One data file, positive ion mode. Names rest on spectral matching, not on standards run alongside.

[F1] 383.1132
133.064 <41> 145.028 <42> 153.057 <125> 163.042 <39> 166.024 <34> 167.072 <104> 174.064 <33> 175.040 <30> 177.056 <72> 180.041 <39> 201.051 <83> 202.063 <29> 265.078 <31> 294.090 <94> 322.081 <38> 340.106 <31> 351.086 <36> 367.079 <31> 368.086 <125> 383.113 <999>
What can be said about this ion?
No annotation. tR 300 s.

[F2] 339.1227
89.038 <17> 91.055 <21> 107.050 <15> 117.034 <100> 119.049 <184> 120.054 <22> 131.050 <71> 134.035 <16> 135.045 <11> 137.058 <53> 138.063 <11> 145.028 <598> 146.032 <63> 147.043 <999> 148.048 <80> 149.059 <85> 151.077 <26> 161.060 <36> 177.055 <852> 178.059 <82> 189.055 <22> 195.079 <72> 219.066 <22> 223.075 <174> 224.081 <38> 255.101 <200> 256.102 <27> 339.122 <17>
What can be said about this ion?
[M+H]+, C20H18O5, COc1cc(C=CC(=O)CC(=O)C=Cc2ccc(O)cc2)ccc1O, Demethoxycurcumin [level 2]. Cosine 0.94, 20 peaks. tR 302 s.
Annotated peaks: 117.034 C8H5O+ | 119.049 C8H7O+ | 131.050 C9H7O+ | 145.028 C9H5O2+ | 147.043 C9H7O2+ coumaroyl acylium | 149.059 C9H9O2+ | 161.060 C10H9O2+ | 177.055 C10H9O3+ feruloyl acylium | 189.055 C11H9O3+ | 219.066 C12H11O4+ | 255.101 C16H15O3+ (C4H4O2 lost)

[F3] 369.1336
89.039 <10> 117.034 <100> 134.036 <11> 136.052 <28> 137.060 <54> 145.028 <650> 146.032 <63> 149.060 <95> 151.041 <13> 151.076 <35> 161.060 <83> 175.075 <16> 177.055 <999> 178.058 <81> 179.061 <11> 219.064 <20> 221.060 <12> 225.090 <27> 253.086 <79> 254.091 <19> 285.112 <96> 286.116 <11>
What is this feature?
Putatively curcumin (C21H20O6, [M+H]+): COc1cc(C=CC(=O)CC(=O)C=Cc2ccc(O)c(OC)c2)ccc1O Ambiguous: COc1cc(C=CC(=O)C=C(O)C=Cc2ccc(O)c(OC)c2)ccc1O fits too. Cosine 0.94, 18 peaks. tR 307 s.
Annotated peaks: 117.034 C8H5O+ | 137.060 C8H9O2+ | 145.028 C9H5O2+ | 149.060 C9H9O2+ | 151.076 C9H11O2+ | 161.060 C10H9O2+ | 175.075 C11H11O2+ | 177.055 C10H9O3+ | 221.060 C15H9O2+ | 253.086 C16H13O3+ | 285.112 C17H17O4+ (C4H4O2 lost)

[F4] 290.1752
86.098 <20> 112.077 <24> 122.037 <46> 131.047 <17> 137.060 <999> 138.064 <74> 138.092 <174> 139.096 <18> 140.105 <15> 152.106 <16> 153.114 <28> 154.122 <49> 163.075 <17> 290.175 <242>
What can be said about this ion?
Composition C17H24NO3+; not identified further. (p = 0.99). tR 310 s.
Annotated peaks: 137.060 C8H9O2+ | 138.092 C8H12NO+ | 154.122 C9H16NO+ | 290.175 C17H24NO3+ precursor

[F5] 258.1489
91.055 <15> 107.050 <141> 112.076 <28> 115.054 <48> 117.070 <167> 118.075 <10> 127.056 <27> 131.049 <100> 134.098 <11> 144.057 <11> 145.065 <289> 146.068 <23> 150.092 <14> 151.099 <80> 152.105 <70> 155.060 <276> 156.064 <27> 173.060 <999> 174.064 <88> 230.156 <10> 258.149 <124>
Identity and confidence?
Composition C16H20NO2+; not identified further. (p = 1.00). tR 313 s.
Annotated peaks: 107.050 C7H7O+ | 115.054 C9H7+ | 117.070 C9H9+ | 131.049 C9H7O+ | 145.065 C10H9O+ | 173.060 C11H9O2+ (C5H11N lost) | 258.149 C16H20NO2+ precursor

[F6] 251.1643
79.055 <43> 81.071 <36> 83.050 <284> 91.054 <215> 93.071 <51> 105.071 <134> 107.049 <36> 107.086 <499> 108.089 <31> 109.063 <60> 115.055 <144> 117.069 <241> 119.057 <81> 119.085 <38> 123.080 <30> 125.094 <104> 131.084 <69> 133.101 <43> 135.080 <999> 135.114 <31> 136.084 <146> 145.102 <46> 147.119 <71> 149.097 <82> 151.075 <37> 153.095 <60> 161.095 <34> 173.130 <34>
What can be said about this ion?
Composition C15H23O3+; not identified further. (p = 1.00). tR 315 s.
Annotated peaks: 79.055 C6H7+ | 83.050 C5H7O+ | 91.054 C7H7+ | 93.071 C7H9+ | 107.086 C8H11+ | 115.055 C9H7+ | 117.069 C9H9+ | 133.101 C10H13+ | 135.080 C9H11O+ | 145.102 C11H13+

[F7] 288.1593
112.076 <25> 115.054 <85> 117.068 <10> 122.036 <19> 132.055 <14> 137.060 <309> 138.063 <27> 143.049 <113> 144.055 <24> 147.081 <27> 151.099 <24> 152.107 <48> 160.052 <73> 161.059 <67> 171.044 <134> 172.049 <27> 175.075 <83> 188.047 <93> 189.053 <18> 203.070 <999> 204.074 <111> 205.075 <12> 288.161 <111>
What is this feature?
Composition C17H22NO3+; not identified further. Class: Phenols. (p = 1.00). tR 317 s.
Annotated peaks: 115.054 C9H7+ | 137.060 C8H9O2+ | 143.049 C10H7O+ | 152.107 C9H14NO+ | 171.044 C11H7O2+ | 175.075 C11H11O2+ | 203.070 C12H11O3+ (C5H11N lost) | 288.161 C17H22NO3+ precursor

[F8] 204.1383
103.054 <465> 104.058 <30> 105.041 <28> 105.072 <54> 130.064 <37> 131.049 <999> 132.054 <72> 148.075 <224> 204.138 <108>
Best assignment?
Ion C13H18NO+, likely [M+H]+ of C13H17NO; structure open. (p = 0.99). tR 323 s.
Possible structures for C13H17NO [M+H]+ (probability): CC(C)CNC(=O)C=Cc1ccccc1 0.35 | N-butyl-3-phenylprop-2-enamide, CCCCNC(=O)C=Cc1ccccc1 0.08 | none of these 0.57
Annotated peaks: 103.054 C8H7+ | 131.049 C9H7O+ (C4H11N lost) | 148.075 C9H10NO+ (C4H8 lost) | 204.138 C13H18NO+ precursor

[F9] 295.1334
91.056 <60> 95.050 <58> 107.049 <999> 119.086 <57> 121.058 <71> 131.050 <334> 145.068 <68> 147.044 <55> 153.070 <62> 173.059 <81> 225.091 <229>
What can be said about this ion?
Composition C19H19O3+; not identified further. (p = 0.96). tR 329 s.
Possible structures for C19H18O3 [M+H]+ (probability): 1,7-bis(4-hydroxyphenyl)hepta-4E-6E-dien-3-one, O=C(C=CC=Cc1ccc(O)cc1)CCc1ccc(O)cc1 0.47 | 7-(4-hydroxyphenyl)-1-phenylhept-1-ene-3,5-dione, O=C(C=Cc1ccccc1)CC(=O)CCc1ccc(O)cc1 0.05 | none of these 0.48
Annotated peaks: 95.050 C6H7O+ | 107.049 C7H7O+ | 119.086 C9H11+ | 131.050 C9H7O+ | 147.044 C9H7O2+ | 153.070 C12H9+ | 173.059 C11H9O2+ | 225.091 C15H13O2+ (C4H6O lost)

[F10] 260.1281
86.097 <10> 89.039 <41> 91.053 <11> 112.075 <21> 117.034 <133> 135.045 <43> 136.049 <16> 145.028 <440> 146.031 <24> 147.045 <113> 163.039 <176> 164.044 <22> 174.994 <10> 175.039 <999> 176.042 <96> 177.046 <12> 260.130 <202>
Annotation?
C15H17NO3, seen as [M+H]+. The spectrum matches Ilepcimide, O1COc2ccc(C=CC(=O)N3CCCCC3)cc21 (MSI level 2). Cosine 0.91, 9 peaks. tR 331 s.
Annotated peaks: 86.097 C5H12N+ | 89.039 C7H5+ | 112.075 C6H10NO+ | 117.034 C8H5O+ | 135.045 C8H7O2+ | 145.028 C9H5O2+ | 163.039 C9H7O3+ caffeoyl acylium | 175.039 C10H7O3+ (C5H11N lost) | 260.130 C15H18NO3+ precursor

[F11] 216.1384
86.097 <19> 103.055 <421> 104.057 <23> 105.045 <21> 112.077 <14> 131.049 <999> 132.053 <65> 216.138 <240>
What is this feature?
Composition C14H18NO+; not identified further. (p = 1.00). tR 335 s.
Annotated peaks: 103.055 C8H7+ | 131.049 C9H7O+ (C5H11N lost) | 216.138 C14H18NO+ precursor

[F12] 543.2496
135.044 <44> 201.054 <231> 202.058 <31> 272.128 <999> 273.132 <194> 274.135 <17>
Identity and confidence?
Composition C32H35N2O6+; not identified further. (p = 1.00). tR 335 s.
Annotated peaks: 135.044 C8H7O2+ | 201.054 C12H9O3+ | 272.128 C16H18NO3+

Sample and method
Source given for the study: food metagenome
MS platform: maXis
Study design: Untargeted metabolomics of a plate of diverse complex foods from the Global FoodOmics project, extracted with ethanol. The runs cover many different foods with no controlled comparison, plus solvent blanks and a standard mix.
Preparation in this study: Standard ethanol extraction of food; C18 reversed-phase UHPLC, Bruker maXis Impact, positive polarity LC-MS/MS.
Material: Crackers_NS_as_to_sweet_or_nonsweet
Method: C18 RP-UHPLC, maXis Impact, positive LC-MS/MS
Extract: ethanol
Title: GFOP - Food - Plate13 complex
MassIVE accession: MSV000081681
